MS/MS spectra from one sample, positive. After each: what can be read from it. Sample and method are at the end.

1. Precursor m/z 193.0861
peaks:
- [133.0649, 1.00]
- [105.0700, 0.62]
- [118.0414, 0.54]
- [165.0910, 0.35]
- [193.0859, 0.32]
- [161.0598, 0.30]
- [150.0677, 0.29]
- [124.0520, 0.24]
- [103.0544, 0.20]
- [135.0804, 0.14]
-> The ion is C11H13O3+. Observed at 10.5 min.
Assigned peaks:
- 103.0544 C8H7+ loss of C3H6O3
- 105.0700 C8H9+ loss of C3H4O3
- 118.0414 C8H6O+•
- 124.0520 C7H8O2+•
- 133.0649 C9H9O+ loss of C2H4O2
- 135.0804 C9H11O+ loss of C2H2O2
- 150.0677 C9H10O2+•
- 161.0598 C10H9O2+ loss of CH4O
- 165.0910 C10H13O2+ loss of CO
- 193.0859 C11H13O3+ precursor

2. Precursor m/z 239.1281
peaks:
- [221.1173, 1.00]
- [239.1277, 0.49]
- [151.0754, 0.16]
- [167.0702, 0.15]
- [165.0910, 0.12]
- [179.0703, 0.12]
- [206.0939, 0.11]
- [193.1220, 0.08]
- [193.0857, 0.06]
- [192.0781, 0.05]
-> Ion C13H19O4+, likely [M+H]+ of C13H18O4; structure open. Observed at 10.1 min.
Candidates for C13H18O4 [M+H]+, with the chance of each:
- 1-(3-ethyl-2,4-dihydroxy-6-methoxyphenyl)butan-1-one, CCCC(=O)c1c(OC)cc(O)c(CC)c1O (30%)
- Aspidinol D, CCC(C)C(=O)c1c(O)cc(OC)c(C)c1O (3%)
- CCCC(=O)c1c(O)c(C)c(OC)c(C)c1O (in silico) (3%)
- other (64%)
Assigned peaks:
- 151.0754 C9H11O2+ loss of C4H8O2
- 165.0910 C10H13O2+ loss of C3H6O2
- 167.0702 C9H11O3+ loss of C4H8O
- 179.0703 C10H11O3+ loss of C3H8O
- 193.0857 C11H13O3+ loss of C2H6O
- 193.1220 C12H17O2+ loss of CH2O2
- 206.0939 C12H14O3+•
- 221.1173 C13H17O3+ loss of H2O
- 239.1277 C13H19O4+ precursor

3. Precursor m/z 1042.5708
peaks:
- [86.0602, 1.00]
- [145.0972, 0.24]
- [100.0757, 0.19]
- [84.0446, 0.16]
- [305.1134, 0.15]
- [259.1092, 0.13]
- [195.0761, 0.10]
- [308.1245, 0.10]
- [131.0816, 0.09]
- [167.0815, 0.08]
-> The ion is C52H80N7O15+. Observed at 10.6 min.
Assigned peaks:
- 84.0446 C4H6NO+
- 86.0602 C4H8NO+
- 100.0757 C5H10NO+
- 131.0816 C5H11N2O2+
- 145.0972 C6H13N2O2+
- 167.0815 C8H11N2O2+
- 195.0761 C9H11N2O3+
- 305.1134 C15H17N2O5+

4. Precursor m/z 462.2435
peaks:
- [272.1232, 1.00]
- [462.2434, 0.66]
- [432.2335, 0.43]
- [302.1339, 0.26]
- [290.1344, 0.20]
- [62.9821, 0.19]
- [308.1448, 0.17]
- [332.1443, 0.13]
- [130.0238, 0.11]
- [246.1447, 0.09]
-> Unassigned. Observed at 9.7 min.

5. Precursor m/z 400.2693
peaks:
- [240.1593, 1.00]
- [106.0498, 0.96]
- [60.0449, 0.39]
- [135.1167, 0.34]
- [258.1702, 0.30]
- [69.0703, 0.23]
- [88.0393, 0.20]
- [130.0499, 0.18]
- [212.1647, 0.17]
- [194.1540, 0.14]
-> The ion is C21H38NO6+. Likely class: Carboxylic acids and derivatives. Observed at 9.7 min.
Candidates, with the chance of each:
- CC(C)CCCCC(CC(=O)NC(CO)C(=O)O)OC(=O)CC(O)CCC(C)C as [M+H-H2O]+ (30%)
- CCC=CCCCC(=O)OC(CCCCCCC)CC(=O)NC(CO)C(=O)O as [M+H]+ (in silico) (4%)
- other (66%)
Assigned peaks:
- 60.0449 C2H6NO+
- 69.0703 C5H9+
- 88.0393 C3H6NO2+
- 106.0498 C3H8NO3+
- 130.0499 C5H8NO3+
- 135.1167 C10H15+
- 194.1540 C12H20NO+
- 212.1647 C12H22NO2+
- 240.1593 C13H22NO3+
- 258.1702 C13H24NO4+

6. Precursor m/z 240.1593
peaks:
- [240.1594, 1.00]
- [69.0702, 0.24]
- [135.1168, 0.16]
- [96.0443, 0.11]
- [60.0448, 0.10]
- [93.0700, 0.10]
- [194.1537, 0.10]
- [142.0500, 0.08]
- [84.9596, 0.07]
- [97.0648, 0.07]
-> The ion is C13H22NO3+. Observed at 9.7 min.
Assigned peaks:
- 60.0448 C2H6NO+
- 69.0702 C5H9+
- 93.0700 C7H9+
- 96.0443 C5H6NO+
- 97.0648 C6H9O+
- 135.1168 C10H15+
- 142.0500 C6H8NO3+ loss of C7H14
- 194.1537 C12H20NO+ loss of CH2O2
- 240.1594 C13H22NO3+ precursor

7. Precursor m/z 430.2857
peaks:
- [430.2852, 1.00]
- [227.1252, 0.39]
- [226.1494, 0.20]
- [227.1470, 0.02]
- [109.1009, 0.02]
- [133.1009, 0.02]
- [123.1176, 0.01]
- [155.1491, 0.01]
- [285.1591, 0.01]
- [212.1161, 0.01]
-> Unknown. Observed at 10.3 min.

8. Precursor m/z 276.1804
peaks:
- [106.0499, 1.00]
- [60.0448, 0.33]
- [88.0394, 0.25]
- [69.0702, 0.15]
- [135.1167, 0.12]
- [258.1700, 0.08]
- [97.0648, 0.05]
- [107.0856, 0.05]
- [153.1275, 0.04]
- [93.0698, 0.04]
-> Ion C13H26NO5+, likely [M+H]+ of C13H25NO5; structure open. Likely class: Carboxylic acids and derivatives. Observed at 9.7 min.
Candidates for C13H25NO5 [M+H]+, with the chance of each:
- 3-hydroxydecanoyl serine, CCCCCCCC(O)CC(=O)NC(CO)C(=O)O (20%)
- other (80%)
Assigned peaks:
- 60.0448 C2H6NO+
- 69.0702 C5H9+
- 88.0394 C3H6NO2+
- 97.0648 C6H9O+
- 106.0499 C3H8NO3+
- 107.0856 C8H11+
- 135.1167 C10H15+
- 258.1700 C13H24NO4+ loss of H2O

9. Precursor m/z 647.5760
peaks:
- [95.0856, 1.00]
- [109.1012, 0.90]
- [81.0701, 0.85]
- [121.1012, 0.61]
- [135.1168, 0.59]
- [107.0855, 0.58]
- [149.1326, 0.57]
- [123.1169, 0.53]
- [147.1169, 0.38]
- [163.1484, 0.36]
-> Precursor ion composition C45H75O2+; no structure assigned. Observed at 10.6 min.
Assigned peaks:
- 81.0701 C6H9+
- 95.0856 C7H11+
- 107.0855 C8H11+
- 109.1012 C8H13+
- 121.1012 C9H13+
- 123.1169 C9H15+
- 135.1168 C10H15+
- 147.1169 C11H15+
- 149.1326 C11H17+
- 163.1484 C12H19+

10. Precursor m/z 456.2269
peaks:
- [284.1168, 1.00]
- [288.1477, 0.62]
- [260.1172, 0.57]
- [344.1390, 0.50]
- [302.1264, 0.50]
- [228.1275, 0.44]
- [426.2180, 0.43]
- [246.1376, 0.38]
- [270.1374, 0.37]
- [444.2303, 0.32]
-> No annotation. Observed at 9.7 min.

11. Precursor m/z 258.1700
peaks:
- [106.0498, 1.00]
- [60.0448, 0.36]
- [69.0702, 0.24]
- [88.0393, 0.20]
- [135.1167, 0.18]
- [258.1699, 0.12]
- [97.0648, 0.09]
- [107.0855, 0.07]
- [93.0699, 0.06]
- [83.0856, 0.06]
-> The ion is C13H24NO4+. Co-elutes with scan 5, which gives this ion as a fragment: possibly formed in the source. Observed at 9.7 min.
Assigned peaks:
- 60.0448 C2H6NO+
- 69.0702 C5H9+
- 83.0856 C6H11+
- 88.0393 C3H6NO2+
- 93.0699 C7H9+
- 97.0648 C6H9O+
- 106.0498 C3H8NO3+
- 107.0855 C8H11+
- 135.1167 C10H15+
- 258.1699 C13H24NO4+ precursor

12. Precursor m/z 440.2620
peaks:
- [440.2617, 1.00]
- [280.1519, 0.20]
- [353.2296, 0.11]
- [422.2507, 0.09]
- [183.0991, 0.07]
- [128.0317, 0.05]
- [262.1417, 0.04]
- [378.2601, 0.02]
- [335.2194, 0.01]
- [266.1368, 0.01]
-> 3-hydroxy-2-[[3-(3-hydroxy-6-methylheptanoyl)oxy-8-methylnonanoyl]amino]propanoic acid, C21H39NO7, [M+Na]+, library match (level 2). SMILES CC(C)CCCCC(CC(=O)NC(CO)C(=O)O)OC(=O)CC(O)CCC(C)C. Class: Organic acids and derivatives > Carboxylic acids and derivatives. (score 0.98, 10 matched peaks). Observed at 9.6 min.
Assigned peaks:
- 128.0317 C3H7NNaO3+
- 183.0991 C8H16NaO3+
- 262.1417 C13H21NNaO3+
- 266.1368 C12H21NNaO4+
- 280.1519 C13H23NNaO4+
- 335.2194 C18H32NaO4+
- 353.2296 C18H34NaO5+ loss of C3H5NO2
- 422.2507 C21H37NNaO6+ loss of H2O
- 440.2617 C21H39NNaO7+ precursor

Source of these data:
MS platform: Q Exactive
Preparation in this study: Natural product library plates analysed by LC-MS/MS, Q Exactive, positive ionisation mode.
Sample: material: natural product library plate; method: Q Exactive, positive mode
Title: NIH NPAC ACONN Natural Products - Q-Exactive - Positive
